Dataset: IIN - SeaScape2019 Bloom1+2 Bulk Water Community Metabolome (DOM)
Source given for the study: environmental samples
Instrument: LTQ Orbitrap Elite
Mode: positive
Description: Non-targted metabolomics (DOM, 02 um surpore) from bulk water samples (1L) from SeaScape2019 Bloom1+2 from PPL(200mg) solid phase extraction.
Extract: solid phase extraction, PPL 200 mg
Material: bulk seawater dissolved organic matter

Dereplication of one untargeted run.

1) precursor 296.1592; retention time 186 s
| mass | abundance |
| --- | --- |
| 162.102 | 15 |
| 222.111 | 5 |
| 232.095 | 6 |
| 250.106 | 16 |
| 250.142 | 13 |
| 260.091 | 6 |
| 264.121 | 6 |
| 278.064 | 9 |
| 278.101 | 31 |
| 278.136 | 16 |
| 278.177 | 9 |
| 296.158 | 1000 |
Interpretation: No confident match or formula.

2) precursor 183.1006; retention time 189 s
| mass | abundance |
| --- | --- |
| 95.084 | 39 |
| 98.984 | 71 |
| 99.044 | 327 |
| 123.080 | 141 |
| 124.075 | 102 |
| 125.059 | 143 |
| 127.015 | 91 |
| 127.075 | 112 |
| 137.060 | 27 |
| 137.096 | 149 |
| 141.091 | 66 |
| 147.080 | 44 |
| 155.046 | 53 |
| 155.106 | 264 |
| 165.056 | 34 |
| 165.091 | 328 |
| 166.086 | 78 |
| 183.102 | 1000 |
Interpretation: Ion formula C10H15O3+; adduct and structure open. Estimated probability 1.00.
Peak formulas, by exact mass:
  183.102 C10H15O3+ (precursor)
  165.091 C10H13O2+ loss of H2O
  155.106 C9H15O2+ loss of CO
  147.080 C10H11O+ loss of 2 H2O
  141.091 C8H13O2+ loss of C2H2O
  137.096 C9H13O+ loss of CH2O2
  137.060 C8H9O2+ loss of C2H6O
  127.075 C7H11O2+ loss of C3H4O
  125.059 C7H9O2+ loss of C3H6O
  123.080 C8H11O+ loss of C2H4O2
  99.044 C5H7O2+ loss of C5H8O

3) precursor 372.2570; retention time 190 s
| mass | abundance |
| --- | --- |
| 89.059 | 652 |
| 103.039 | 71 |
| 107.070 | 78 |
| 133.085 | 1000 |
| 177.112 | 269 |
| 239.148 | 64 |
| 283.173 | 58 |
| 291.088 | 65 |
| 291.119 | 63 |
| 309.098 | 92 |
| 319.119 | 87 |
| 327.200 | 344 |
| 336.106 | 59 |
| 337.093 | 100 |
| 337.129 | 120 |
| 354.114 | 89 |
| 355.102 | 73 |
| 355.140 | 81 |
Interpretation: Ion C16H38NO8+, likely [M+NH4]+ of C16H34O8; structure open. Likely class: Organooxygen compounds. Estimated probability 0.93.
Peak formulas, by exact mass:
  327.200 C14H31O8+ loss of C2H7N
  239.148 C10H23O6+
  177.112 C8H17O4+
  133.085 C6H13O3+
  107.070 C4H11O3+
  103.039 C4H7O3+
  89.059 C4H9O2+
Structure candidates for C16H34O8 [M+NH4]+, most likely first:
  CCOCCOCCOCCOCCOCCOCCOCCO, p=20%
  other, p=80%

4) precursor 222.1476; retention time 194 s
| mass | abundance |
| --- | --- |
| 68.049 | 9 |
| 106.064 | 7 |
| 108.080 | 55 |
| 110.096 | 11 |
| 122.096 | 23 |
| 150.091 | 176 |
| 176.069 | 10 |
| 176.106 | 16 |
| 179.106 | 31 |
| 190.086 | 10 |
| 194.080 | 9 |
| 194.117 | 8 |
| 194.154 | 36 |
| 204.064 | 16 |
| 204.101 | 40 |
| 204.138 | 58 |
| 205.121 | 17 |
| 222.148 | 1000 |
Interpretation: Ion formula C13H20NO2+; adduct and structure open. Estimated probability 0.98.
Peak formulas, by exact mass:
  222.148 C13H20NO2+ (precursor)
  205.121 C13H17O2+ loss of NH3
  204.138 C13H18NO+ loss of H2O
  194.154 C12H20NO+ loss of CO
  194.117 C11H16NO2+ loss of C2H4
  179.106 C11H15O2+ loss of C2H5N
  176.106 C11H14NO+ loss of C2H6O
  150.091 C9H12NO+ loss of C4H8O
  122.096 C8H12N+
  110.096 C7H12N+
  108.080 C7H10N+
  68.049 C4H6N+

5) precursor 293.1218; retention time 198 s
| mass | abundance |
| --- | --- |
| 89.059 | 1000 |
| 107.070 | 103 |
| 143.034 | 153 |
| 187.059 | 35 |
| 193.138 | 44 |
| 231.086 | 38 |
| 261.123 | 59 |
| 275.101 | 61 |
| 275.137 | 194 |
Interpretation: Ion C12H21O8+, likely [M+H]+ of C12H20O8; structure open. Estimated probability 0.96.
Peak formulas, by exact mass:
  143.034 C6H7O4+
  107.070 C4H11O3+
  89.059 C4H9O2+
Structure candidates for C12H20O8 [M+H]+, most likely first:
  bis[2-(2-hydroxyethoxy)ethyl] (Z)-but-2-enedioate, O=C(C=CC(=O)OCCOCCO)OCCOCCO, p=49%
  bis(4,4-dihydroxybutyl) (Z)-but-2-enedioate, O=C(C=CC(=O)OCCCC(O)O)OCCCC(O)O, p=4%
  other, p=47%

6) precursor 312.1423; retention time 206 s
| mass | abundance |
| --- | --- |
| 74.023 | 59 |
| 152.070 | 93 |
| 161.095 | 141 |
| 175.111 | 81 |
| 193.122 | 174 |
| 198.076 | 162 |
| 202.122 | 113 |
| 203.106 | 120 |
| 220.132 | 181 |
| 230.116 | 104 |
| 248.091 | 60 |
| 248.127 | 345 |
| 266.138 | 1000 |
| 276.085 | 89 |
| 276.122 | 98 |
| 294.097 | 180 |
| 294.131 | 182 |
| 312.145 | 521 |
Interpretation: Formula C15H21NO6, ion [M+H]+. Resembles 3-Pyrrolidineacetic acid, 2-carboxy-4-[(1Z,3E,5R)-5-carboxy-1-methyl-1,3-hexadien-1-yl]-, (2S,3S,4S)- (CC(=CC=CC(C)C(=O)O)C1CNC(C(=O)O)C1CC(=O)O) but not peak for peak; possibly an isomer. Compound class: Carboxylic acids and derivatives.
Peak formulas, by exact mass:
  312.145 C15H22NO6+ (precursor)
  266.138 C14H20NO4+ loss of CH2O2
  248.127 C14H18NO3+ loss of CH2O2 + H2O
  230.116 C14H16NO2+ loss of CH6O4
  220.132 C13H18NO2+ loss of C2H4O4
  203.106 C13H15O2+
  202.122 C13H16NO+
  198.076 C9H12NO4+
  193.122 C12H17O2+
  175.111 C12H15O+
  161.095 C11H13O+
  152.070 C8H10NO2+
  74.023 C2H4NO2+

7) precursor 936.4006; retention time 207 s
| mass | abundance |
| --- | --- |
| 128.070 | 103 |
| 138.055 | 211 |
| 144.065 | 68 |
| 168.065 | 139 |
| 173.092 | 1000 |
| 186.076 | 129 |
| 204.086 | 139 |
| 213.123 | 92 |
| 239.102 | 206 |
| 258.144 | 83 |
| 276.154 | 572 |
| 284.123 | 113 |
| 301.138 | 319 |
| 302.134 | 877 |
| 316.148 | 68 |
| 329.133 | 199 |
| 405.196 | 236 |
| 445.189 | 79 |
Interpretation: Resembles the [M+H]+ spectrum of (NAG)(anNAM)-AemG (CC(=O)NC1C(OC2C3COC(O3)C(NC(C)=O)C2OC(C)C(=O)NC(C)C(=O)NC(CCC(=O)NC(CCCC(N)C(=O)O)C(=O)NCC(=O)O)C(=O)O)OC(CO)C(O)C1O, m/z 908.3731); the precursor differs by +C2H4. That gives C38H61N7O20 ([M+H]+). The link is tentative.
Peak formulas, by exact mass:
  329.133 C14H21N2O7+
  302.134 C12H20N3O6+
  301.138 C13H21N2O6+
  284.123 C12H18N3O5+
  276.154 C11H22N3O5+
  258.144 C11H20N3O4+
  213.123 C10H17N2O3+
  204.086 C8H14NO5+
  186.076 C8H12NO4+
  173.092 C7H13N2O3+
  168.065 C8H10NO3+
  144.065 C6H10NO3+
  138.055 C7H8NO2+
  128.070 C6H10NO2+

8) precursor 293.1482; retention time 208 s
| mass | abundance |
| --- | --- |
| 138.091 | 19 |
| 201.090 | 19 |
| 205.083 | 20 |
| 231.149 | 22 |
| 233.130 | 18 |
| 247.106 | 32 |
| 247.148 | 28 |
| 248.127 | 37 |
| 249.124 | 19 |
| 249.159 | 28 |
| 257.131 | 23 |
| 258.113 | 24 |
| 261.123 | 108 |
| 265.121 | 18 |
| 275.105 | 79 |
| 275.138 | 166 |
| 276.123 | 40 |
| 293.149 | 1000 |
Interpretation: Ion formula C15H21N2O4+; adduct and structure open. Estimated probability 0.99.
Peak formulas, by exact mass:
  293.149 C15H21N2O4+ (precursor)
  276.123 C15H18NO4+ loss of NH3
  275.138 C15H19N2O3+ loss of H2O
  261.123 C14H17N2O3+ loss of CH4O
  249.159 C14H21N2O2+ loss of CO2
  248.127 C14H18NO3+ loss of CH3NO
  247.106 C13H15N2O3+ loss of C2H6O
  231.149 C14H19N2O+ loss of CH2O3
  201.090 C13H13O2+ loss of C2H8N2O2
  138.091 C8H12NO+

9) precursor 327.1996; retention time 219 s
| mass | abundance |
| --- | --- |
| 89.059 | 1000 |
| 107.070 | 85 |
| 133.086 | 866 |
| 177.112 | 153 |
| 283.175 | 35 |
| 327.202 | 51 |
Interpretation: Ion formula C14H31O8+; adduct and structure open. Estimated probability 1.00.
Peak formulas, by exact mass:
  327.202 C14H31O8+ (precursor)
  177.112 C8H17O4+
  133.086 C6H13O3+
  107.070 C4H11O3+
  89.059 C4H9O2+

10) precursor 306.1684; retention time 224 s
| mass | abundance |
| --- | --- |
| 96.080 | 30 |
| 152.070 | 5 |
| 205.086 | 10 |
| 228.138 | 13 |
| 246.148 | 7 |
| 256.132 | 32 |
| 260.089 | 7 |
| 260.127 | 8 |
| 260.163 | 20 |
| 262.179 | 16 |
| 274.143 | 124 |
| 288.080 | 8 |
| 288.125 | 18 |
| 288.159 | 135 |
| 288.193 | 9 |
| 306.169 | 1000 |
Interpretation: Ion C17H24NO4+, likely [M+H]+ of C17H23NO4; structure open. Estimated probability 0.92.
Peak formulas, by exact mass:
  306.169 C17H24NO4+ (precursor)
  288.159 C17H22NO3+ loss of H2O
  274.143 C16H20NO3+ loss of CH4O
  262.179 C16H24NO2+ loss of CO2
  260.163 C16H22NO2+ loss of CH2O2
  260.127 C15H18NO3+ loss of C2H6O
  256.132 C16H18NO2+ loss of CH6O2
  246.148 C15H20NO2+ loss of C2H4O2
  228.138 C15H18NO+ loss of C2H6O3
  205.086 C12H13O3+
  96.080 C6H10N+
Structure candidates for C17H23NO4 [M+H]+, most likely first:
  COC1CC=C2CCN3CCCC4(O)COC(=O)C=C4C23C1, p=21%
  COC1CC=C2CCN3CCCC4(CO)OC(=O)C=C4C23C1, p=6%
  CCC1=CC2CC3(OC(=O)C=C13)C1CCC(C(OC)OC)N21, p=4%
  COC(=O)CCC1CC2=CC(=O)OC23CC1N1CCCCC13 (in silico), p=3%
  other, p=66%

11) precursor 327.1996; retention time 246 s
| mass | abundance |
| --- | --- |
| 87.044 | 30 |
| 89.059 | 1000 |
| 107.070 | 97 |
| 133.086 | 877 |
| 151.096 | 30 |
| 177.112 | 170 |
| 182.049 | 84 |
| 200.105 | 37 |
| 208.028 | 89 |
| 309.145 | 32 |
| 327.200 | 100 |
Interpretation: Ion formula C14H31O8+; adduct and structure open. Estimated probability 1.00.
Peak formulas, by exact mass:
  327.200 C14H31O8+ (precursor)
  177.112 C8H17O4+
  133.086 C6H13O3+
  107.070 C4H11O3+
  89.059 C4H9O2+

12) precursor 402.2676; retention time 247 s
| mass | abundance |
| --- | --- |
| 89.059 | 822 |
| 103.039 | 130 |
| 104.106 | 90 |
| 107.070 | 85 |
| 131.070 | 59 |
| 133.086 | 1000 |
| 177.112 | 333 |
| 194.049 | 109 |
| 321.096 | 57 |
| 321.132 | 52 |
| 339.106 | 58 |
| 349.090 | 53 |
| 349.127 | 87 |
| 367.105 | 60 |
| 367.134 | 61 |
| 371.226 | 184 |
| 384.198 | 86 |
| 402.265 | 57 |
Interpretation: Ion C17H40NO9+, likely [M+NH4]+ of C17H36O9; structure open. Likely class: Organooxygen compounds. Estimated probability 0.94.
Peak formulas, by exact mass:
  402.265 C17H40NO9+ (precursor)
  371.226 C16H35O9+ loss of CH5N
  177.112 C8H17O4+
  133.086 C6H13O3+
  131.070 C6H11O3+
  107.070 C4H11O3+
  103.039 C4H7O3+
  89.059 C4H9O2+

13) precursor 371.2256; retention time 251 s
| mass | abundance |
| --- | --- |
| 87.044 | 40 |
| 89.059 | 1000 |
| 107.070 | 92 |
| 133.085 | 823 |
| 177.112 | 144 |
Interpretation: Ion formula C16H35O9+; adduct and structure open. Likely class: Organooxygen compounds. Estimated probability 0.99.
Peak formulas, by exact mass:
  177.112 C8H17O4+
  133.085 C6H13O3+
  107.070 C4H11O3+
  89.059 C4H9O2+

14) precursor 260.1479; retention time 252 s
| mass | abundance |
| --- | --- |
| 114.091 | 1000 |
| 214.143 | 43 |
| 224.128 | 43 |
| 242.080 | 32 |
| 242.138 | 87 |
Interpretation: Ion C12H22NO5+, likely [M+H]+ of C12H21NO5; structure open. Estimated probability 0.97.
Peak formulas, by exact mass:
  242.138 C12H20NO4+ loss of H2O
  224.128 C12H18NO3+ loss of 2 H2O
  214.143 C11H20NO3+ loss of CH2O2
  114.091 C6H12NO+
Structure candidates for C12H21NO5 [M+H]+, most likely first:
  6-(5-carboxypentylamino)-6-oxohexanoic acid, O=C(O)CCCCCNC(=O)CCCCC(=O)O, p=46%
  6-(6-aminohexanoyloxy)-6-oxohexanoic acid, NCCCCCC(=O)OC(=O)CCCCC(=O)O, p=7%
  other, p=47%

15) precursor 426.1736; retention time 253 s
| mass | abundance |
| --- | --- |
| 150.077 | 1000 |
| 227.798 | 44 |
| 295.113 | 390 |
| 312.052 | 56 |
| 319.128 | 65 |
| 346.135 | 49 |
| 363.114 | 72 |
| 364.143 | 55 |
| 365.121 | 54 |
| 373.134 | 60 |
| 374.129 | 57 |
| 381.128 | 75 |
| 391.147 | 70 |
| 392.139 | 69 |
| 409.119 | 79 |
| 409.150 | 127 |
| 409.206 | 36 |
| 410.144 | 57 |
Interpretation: No confident match or formula.

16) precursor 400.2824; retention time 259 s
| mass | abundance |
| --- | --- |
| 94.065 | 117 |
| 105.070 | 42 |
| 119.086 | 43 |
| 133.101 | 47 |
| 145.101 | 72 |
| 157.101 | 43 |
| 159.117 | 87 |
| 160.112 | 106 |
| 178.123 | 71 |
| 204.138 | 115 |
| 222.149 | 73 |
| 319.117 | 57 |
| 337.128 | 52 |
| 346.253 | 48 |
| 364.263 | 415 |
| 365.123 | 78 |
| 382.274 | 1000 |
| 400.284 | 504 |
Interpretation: Ion C25H38NO3+, likely [M+H]+ of C25H37NO3; structure open. Estimated probability 0.84.
Peak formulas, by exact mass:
  400.284 C25H38NO3+ (precursor)
  382.274 C25H36NO2+ loss of H2O
  364.263 C25H34NO+ loss of 2 H2O
  222.149 C13H20NO2+
  204.138 C13H18NO+
  178.123 C11H16NO+
  160.112 C11H14N+
  159.117 C12H15+
  157.101 C12H13+
  145.101 C11H13+
  133.101 C10H13+
  119.086 C9H11+
  105.070 C8H9+
  94.065 C6H8N+

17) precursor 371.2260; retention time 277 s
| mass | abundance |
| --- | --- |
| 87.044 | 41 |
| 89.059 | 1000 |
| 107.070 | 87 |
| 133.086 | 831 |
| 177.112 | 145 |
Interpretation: Best structure, with high confidence: Octaethylene glycol, OCCOCCOCCOCCOCCOCCOCCOCCO (C16H34O9, [M+H]+). Likely class: Organooxygen compounds. Estimated probability 0.92.
Peak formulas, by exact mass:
  177.112 C8H17O4+ from *CCOCCOCCOCCO
  133.086 C6H13O3+ from *CCOCCOCCO
  107.070 C4H11O3+ from *OCCOCCO
  89.059 C4H9O2+ from *CCOCCO
  87.044 C4H7O2+
Structure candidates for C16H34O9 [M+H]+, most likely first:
  Octaethylene glycol, OCCOCCOCCOCCOCCOCCOCCOCCO, p=92%
  other, p=8%

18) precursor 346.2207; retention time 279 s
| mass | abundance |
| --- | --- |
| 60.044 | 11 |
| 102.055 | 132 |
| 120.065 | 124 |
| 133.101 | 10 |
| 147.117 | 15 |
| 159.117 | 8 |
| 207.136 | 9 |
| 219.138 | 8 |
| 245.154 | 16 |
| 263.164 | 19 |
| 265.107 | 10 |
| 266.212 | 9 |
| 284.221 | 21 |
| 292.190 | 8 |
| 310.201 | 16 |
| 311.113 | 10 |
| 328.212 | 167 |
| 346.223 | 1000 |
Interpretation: Unassigned.

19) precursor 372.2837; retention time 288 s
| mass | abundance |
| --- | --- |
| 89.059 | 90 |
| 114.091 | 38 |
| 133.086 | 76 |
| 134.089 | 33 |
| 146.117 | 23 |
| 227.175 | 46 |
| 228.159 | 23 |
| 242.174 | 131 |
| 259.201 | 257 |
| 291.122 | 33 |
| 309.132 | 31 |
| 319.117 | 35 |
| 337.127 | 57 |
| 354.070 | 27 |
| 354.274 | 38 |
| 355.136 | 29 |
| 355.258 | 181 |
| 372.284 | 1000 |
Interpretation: Ion C19H38N3O4+, likely [M+H]+ of C19H37N3O4; structure open. Estimated probability 0.90.
Peak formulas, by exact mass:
  372.284 C19H38N3O4+ (precursor)
  355.258 C19H35N2O4+ loss of NH3
  354.274 C19H36N3O3+ loss of H2O
  259.201 C13H27N2O3+
  242.174 C13H24NO3+
  228.159 C12H22NO3+
  227.175 C12H23N2O2+
  146.117 C7H16NO2+
  114.091 C6H12NO+
Structure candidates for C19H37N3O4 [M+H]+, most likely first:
  COC(=O)CCCCCNC(=O)CCCCCNC(=O)CCCCCN (in silico), p=17%
  other, p=83%

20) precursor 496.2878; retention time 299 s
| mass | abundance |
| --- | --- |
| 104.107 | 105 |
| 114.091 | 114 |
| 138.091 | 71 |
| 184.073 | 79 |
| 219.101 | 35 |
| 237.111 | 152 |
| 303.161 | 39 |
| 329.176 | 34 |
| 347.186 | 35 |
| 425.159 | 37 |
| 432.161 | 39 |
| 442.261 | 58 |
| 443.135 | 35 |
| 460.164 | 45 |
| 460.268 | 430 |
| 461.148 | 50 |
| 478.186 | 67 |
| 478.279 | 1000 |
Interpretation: Ion formula C26H42NO8+; adduct and structure open. Estimated probability 0.99.
Peak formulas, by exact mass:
  478.279 C26H40NO7+ loss of H2O
  460.268 C26H38NO6+ loss of 2 H2O
  237.111 C13H17O4+
  138.091 C8H12NO+
  114.091 C6H12NO+
  104.107 C5H14NO+

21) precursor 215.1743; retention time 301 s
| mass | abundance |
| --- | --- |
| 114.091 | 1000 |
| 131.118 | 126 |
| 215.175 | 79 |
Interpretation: Ion C11H23N2O2+, likely [M+H]+ of C11H22N2O2; structure open. Likely class: Fatty Acyls. Estimated probability 0.99.
Peak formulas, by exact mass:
  215.175 C11H23N2O2+ (precursor)
  131.118 C6H15N2O+ loss of C5H8O
  114.091 C6H12NO+
Structure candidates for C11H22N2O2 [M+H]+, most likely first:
  6-(pentanoylamino)hexanamide, CCCCC(=O)NCCCCCC(N)=O, p=43%
  other, p=57%

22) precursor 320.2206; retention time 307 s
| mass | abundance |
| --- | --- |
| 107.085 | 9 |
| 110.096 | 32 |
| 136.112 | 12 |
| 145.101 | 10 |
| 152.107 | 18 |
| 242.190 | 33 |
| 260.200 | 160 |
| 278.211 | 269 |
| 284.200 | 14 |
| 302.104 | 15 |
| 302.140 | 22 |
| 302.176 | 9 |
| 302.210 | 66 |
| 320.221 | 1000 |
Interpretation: Ion formula C19H30NO3+; adduct and structure open. Estimated probability 1.00.
Peak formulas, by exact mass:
  320.221 C19H30NO3+ (precursor)
  302.210 C19H28NO2+ loss of H2O
  284.200 C19H26NO+ loss of 2 H2O
  278.211 C17H28NO2+ loss of C2H2O
  260.200 C17H26NO+ loss of C2H4O2
  242.190 C17H24N+ loss of C2H6O3
  152.107 C9H14NO+
  136.112 C9H14N+
  110.096 C7H12N+

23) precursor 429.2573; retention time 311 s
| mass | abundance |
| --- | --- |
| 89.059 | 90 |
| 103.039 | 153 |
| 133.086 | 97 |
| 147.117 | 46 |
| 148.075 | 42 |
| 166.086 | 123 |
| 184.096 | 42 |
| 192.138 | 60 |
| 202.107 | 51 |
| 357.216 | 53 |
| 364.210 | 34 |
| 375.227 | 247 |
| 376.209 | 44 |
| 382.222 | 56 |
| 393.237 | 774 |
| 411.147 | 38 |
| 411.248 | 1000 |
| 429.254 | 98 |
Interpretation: Ion C21H37N2O7+, likely [M+H]+ of C21H36N2O7; structure open. Estimated probability 0.92.
Peak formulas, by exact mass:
  429.254 C21H37N2O7+ (precursor)
  411.248 C21H35N2O6+ loss of H2O
  393.237 C21H33N2O5+ loss of 2 H2O
  382.222 C20H32NO6+ loss of CH5NO
  376.209 C21H30NO5+ loss of 2 H2O + NH3
  375.227 C21H31N2O4+ loss of 3 H2O
  357.216 C21H29N2O3+ loss of H8O4
  202.107 C9H16NO4+
  192.138 C12H18NO+
  184.096 C9H14NO3+
  166.086 C9H12NO2+
  148.075 C9H10NO+
  147.117 C11H15+
  133.086 C6H13O3+
  103.039 C4H7O3+
  89.059 C4H9O2+

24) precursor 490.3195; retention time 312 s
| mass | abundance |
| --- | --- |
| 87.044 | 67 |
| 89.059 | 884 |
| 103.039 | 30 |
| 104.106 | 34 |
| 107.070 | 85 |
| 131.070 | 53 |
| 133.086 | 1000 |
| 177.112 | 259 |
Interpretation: Ion C21H48NO11+, likely [M+NH4]+ of C21H44O11; structure open. Likely class: Organooxygen compounds. Estimated probability 0.97.
Peak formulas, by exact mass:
  177.112 C8H17O4+
  133.086 C6H13O3+
  131.070 C6H11O3+
  107.070 C4H11O3+
  89.059 C4H9O2+
  87.044 C4H7O2+
Structure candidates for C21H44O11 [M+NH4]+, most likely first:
  COCCOCCOCCOCCOCCOCCOCCOCCOCCOCCO, p=30%
  OCCOCCOCCOCCOCCCOCCOCCOCCOCCOCCO (in silico), p=3%
  CC(O)COCCOCCOCCOCCOCCOCCOCCOCCOCCO, p=3%
  other, p=64%

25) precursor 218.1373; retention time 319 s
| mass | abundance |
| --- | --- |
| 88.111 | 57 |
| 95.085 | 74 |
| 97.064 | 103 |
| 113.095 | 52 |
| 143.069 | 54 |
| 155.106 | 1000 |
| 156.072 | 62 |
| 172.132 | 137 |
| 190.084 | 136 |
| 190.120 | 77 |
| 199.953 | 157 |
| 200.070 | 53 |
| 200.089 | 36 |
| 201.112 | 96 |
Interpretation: Ion formula C10H20NO4+; adduct and structure open. Estimated probability 0.99.
Peak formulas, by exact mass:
  201.112 C10H17O4+ loss of NH3
  172.132 C9H18NO2+ loss of CH2O2
  155.106 C9H15O2+ loss of CH5NO2
  143.069 C7H11O3+ loss of C3H9NO
  113.095 C7H13O+
  97.064 C6H9O+
  95.085 C7H11+
  88.111 C5H14N+

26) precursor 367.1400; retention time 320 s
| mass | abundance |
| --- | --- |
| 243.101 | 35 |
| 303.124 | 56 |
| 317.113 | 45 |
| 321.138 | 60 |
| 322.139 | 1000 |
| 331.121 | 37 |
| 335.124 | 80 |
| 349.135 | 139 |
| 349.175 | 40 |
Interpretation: Unknown.

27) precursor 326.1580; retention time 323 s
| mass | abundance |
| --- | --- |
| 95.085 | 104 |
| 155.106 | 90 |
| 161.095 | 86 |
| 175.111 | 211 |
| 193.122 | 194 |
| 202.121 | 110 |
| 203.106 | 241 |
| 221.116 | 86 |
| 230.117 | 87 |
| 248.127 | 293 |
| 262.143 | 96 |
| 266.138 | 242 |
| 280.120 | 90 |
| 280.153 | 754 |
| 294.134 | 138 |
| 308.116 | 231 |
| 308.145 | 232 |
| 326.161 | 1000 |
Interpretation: No confident match or formula.

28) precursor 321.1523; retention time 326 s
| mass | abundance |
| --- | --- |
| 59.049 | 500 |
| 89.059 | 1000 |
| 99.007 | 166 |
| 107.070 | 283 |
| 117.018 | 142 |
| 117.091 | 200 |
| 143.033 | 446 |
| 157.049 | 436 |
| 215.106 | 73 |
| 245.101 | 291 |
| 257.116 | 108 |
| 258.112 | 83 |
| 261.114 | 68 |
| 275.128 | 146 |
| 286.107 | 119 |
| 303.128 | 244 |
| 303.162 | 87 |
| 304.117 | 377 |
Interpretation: Ion C14H25O8+, likely [M+H]+ of C14H24O8; structure open. Estimated probability 0.93.
Peak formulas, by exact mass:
  245.101 C11H17O6+ loss of C3H8O2
  157.049 C7H9O4+
  143.033 C6H7O4+
  117.091 C6H13O2+
  117.018 C4H5O4+
  107.070 C4H11O3+
  99.007 C4H3O3+
  89.059 C4H9O2+
  59.049 C3H7O+
Structure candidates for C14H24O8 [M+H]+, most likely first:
  bis[2-(2-methoxyethoxy)ethyl] (Z)-but-2-enedioate, COCCOCCOC(=O)C=CC(=O)OCCOCCOC, p=18%
  other, p=82%

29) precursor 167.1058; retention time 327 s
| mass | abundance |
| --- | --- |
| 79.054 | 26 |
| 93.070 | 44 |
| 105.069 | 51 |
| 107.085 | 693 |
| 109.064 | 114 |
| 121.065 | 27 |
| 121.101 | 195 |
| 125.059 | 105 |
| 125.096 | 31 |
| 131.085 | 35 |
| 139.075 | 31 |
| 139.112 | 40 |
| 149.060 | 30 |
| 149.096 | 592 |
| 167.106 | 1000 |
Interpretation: Ion formula C10H15O2+; adduct and structure open. Estimated probability 1.00.
Peak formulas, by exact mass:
  167.106 C10H15O2+ (precursor)
  149.096 C10H13O+ loss of H2O
  139.112 C9H15O+ loss of CO
  139.075 C8H11O2+ loss of C2H4
  131.085 C10H11+ loss of 2 H2O
  125.096 C8H13O+ loss of C2H2O
  125.059 C7H9O2+ loss of C3H6
  121.101 C9H13+ loss of CH2O2
  109.064 C7H9O+ loss of C3H6O
  107.085 C8H11+ loss of C2H4O2
  105.069 C8H9+ loss of C2H6O2
  93.070 C7H9+ loss of C3H6O2
